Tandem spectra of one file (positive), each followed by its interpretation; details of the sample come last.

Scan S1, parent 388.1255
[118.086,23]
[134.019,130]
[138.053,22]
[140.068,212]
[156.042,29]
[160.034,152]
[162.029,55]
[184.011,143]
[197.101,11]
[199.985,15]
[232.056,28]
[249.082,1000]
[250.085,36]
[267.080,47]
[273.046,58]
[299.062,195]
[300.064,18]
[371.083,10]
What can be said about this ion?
Unknown. RT = 47 s

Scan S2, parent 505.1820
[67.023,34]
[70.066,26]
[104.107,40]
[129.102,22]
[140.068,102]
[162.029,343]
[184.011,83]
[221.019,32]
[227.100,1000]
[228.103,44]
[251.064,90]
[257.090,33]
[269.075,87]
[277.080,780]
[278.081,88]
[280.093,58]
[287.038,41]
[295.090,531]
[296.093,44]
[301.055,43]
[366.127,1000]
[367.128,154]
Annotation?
No annotation. RT = 48 s

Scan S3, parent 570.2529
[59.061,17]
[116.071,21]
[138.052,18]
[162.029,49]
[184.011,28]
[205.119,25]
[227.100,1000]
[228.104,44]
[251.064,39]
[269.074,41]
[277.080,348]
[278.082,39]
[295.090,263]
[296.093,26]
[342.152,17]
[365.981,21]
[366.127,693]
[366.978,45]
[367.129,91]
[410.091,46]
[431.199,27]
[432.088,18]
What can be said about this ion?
No annotation. RT = 49 s

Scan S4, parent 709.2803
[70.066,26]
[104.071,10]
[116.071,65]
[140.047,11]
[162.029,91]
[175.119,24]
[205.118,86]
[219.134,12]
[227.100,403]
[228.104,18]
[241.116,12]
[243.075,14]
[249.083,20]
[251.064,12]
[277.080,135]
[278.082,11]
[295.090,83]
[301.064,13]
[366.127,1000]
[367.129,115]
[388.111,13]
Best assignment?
No annotation. RT = 50 s

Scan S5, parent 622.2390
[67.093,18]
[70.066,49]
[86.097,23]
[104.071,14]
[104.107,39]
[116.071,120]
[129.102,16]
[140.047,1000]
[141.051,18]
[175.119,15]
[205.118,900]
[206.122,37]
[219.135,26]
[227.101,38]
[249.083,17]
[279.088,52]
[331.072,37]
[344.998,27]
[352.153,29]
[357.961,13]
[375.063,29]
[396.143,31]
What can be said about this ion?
Unassigned. RT = 51 s

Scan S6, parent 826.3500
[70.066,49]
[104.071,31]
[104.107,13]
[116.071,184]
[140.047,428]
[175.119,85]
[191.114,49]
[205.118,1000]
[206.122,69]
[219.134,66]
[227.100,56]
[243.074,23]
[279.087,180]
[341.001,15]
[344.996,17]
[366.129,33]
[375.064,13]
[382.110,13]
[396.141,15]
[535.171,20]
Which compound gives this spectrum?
No confident match or formula. RT = 51 s

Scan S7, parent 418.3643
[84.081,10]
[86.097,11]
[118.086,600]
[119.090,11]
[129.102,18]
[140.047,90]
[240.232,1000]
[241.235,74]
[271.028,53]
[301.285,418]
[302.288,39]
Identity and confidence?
Not annotated. RT = 53 s

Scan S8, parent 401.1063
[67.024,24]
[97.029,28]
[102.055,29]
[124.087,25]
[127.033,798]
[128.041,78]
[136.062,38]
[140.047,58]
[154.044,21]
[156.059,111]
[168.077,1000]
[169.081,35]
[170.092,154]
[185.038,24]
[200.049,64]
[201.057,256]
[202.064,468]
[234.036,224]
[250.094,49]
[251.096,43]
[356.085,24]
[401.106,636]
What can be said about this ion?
C14H21N6O4S2+; most likely C14H20N6O4S2 as [M+H]+. No structure assigned. Class: Carboxylic acids and derivatives. (p = 0.95). RT = 54 s.
Candidates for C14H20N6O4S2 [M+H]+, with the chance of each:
ovothiol A disulfide, Cn1cnc(SSc2ncn(C)c2CC(N)C(=O)O)c1CC(N)C(=O)O, p=0.44
Cn1cnc(CC(N)C(=O)O)c1SSc1c(CC(N)C(=O)O)ncn1C, p=0.14
something else, p=0.42
Fragment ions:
127.033 = C5H7N2S+
156.059 = C6H10N3S+
168.077 = C7H10N3O2+
170.092 = C7H12N3O2+
200.049 = C7H10N3O2S+
202.064 = C7H12N3O2S+ loss of C7H9N3O2S
234.036 = C7H12N3O2S2+ loss of C7H9N3O2
401.106 = C14H21N6O4S2+ (precursor)

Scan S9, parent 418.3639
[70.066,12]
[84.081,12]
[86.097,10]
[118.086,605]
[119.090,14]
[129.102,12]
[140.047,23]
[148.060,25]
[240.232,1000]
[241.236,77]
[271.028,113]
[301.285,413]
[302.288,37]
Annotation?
Unassigned. RT = 58 s

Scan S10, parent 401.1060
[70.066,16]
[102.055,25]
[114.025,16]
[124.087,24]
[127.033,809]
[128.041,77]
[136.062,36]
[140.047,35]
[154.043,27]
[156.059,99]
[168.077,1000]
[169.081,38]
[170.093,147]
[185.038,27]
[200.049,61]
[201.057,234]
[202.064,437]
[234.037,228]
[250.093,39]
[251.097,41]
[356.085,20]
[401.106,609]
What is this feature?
C14H21N6O4S2+; most likely C14H20N6O4S2 as [M+H]+. No structure assigned. Class: Carboxylic acids and derivatives. (p = 0.95). RT = 60 s.
Candidates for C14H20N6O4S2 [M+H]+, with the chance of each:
ovothiol A disulfide, Cn1cnc(SSc2ncn(C)c2CC(N)C(=O)O)c1CC(N)C(=O)O, p=0.44
Cn1cnc(CC(N)C(=O)O)c1SSc1c(CC(N)C(=O)O)ncn1C, p=0.14
something else, p=0.42
Fragment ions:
127.033 = C5H7N2S+
156.059 = C6H10N3S+
168.077 = C7H10N3O2+
170.093 = C7H12N3O2+
200.049 = C7H10N3O2S+
202.064 = C7H12N3O2S+ loss of C7H9N3O2S
234.037 = C7H12N3O2S2+ loss of C7H9N3O2
251.097 = C11H15N4OS+ loss of C3H6N2O3S
401.106 = C14H21N6O4S2+ (precursor)

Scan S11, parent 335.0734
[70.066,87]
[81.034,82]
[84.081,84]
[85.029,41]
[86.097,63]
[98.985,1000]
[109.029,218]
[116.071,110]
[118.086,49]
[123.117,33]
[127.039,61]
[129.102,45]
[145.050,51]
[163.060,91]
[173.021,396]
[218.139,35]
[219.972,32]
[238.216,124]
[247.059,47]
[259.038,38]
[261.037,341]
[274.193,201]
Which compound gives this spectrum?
C9H20O11P+; most likely C9H19O11P as [M+H]+. No structure assigned. (p = 0.92). RT = 64 s.
Candidates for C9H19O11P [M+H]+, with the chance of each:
Glycerylphosphoinositol, O=P(O)(OCC(O)CO)OC1C(O)C(O)C(O)C(O)C1O, p=0.19
O=P(O)(OC(CO)CO)OC1C(O)C(O)C(O)C(O)C1O (in silico), p=0.03
something else, p=0.78
Fragment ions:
81.034 = C5H5O+
85.029 = C4H5O2+
98.985 = H4O4P+
109.029 = C6H5O2+
127.039 = C6H7O3+
145.050 = C6H9O4+ loss of C3H11O7P
163.060 = C6H11O5+ loss of C3H9O6P
173.021 = C3H10O6P+ loss of C6H10O5
247.059 = C6H16O8P+ loss of C3H4O3
261.037 = C6H14O9P+ loss of C3H6O2

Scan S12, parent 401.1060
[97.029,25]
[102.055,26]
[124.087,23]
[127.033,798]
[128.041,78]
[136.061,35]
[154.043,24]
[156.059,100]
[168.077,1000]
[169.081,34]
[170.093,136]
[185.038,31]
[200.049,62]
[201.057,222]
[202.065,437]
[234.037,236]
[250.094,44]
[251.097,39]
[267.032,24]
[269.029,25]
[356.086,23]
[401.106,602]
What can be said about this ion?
C14H21N6O4S2+; most likely C14H20N6O4S2 as [M+H]+. No structure assigned. Class: Carboxylic acids and derivatives. (p = 0.95). RT = 65 s.
Candidates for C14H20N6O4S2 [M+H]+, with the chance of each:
ovothiol A disulfide, Cn1cnc(SSc2ncn(C)c2CC(N)C(=O)O)c1CC(N)C(=O)O, p=0.44
Cn1cnc(CC(N)C(=O)O)c1SSc1c(CC(N)C(=O)O)ncn1C, p=0.14
something else, p=0.42
Fragment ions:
127.033 = C5H7N2S+
156.059 = C6H10N3S+
168.077 = C7H10N3O2+
170.093 = C7H12N3O2+
200.049 = C7H10N3O2S+
202.065 = C7H12N3O2S+ loss of C7H9N3O2S
234.037 = C7H12N3O2S2+ loss of C7H9N3O2
401.106 = C14H21N6O4S2+ (precursor)

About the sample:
Source: Bathymodiolus brooksi
Mass spectrometer: Q Exactive
Preparation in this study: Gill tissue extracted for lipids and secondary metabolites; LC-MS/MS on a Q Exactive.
Sample: material: gill tissue
Dataset: Bathymodiolus comp
Accession: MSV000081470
